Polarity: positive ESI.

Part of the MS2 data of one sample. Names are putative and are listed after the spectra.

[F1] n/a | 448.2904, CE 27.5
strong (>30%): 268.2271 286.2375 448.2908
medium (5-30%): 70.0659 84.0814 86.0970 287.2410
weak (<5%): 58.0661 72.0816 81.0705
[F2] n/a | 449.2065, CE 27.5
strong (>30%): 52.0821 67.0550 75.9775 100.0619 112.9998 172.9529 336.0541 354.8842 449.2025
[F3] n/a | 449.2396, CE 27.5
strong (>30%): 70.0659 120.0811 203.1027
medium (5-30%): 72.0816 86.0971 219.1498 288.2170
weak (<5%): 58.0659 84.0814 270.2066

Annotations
F1 (448.2904): Ion C22H42NO8+, likely [M+H]+ of C22H41NO8; structure open.
Annotated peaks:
m/z 448.2908 C22H42NO8+ precursor
m/z 286.2375 C16H32NO3+
m/z 268.2271 C16H30NO2+
m/z 86.0970 C5H12N+
m/z 84.0814 C5H10N+
m/z 81.0705 C6H9+
m/z 72.0816 C4H10N+
m/z 70.0659 C4H8N+
m/z 58.0661 C3H8N+
F2 (449.2065): No confident match or formula.
F3 (449.2396): Ion C22H33N4O6+, likely [M+H]+ of C22H32N4O6; structure open. Likely class: Polypeptides.
Chance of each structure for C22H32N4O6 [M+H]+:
CC(C)C(N)C(=O)NC(Cc1ccccc1)C(=O)N1CCCC1C(=O)NC(CO)C(=O)O (in silico): 21%
other: 79%
Annotated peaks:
m/z 270.2066 C15H28NO3+
m/z 219.1498 C13H19N2O+
m/z 203.1027 C8H15N2O4+
m/z 120.0811 C8H10N+
m/z 86.0971 C5H12N+
m/z 84.0814 C5H10N+
m/z 72.0816 C4H10N+
m/z 70.0659 C4H8N+
m/z 58.0659 C3H8N+
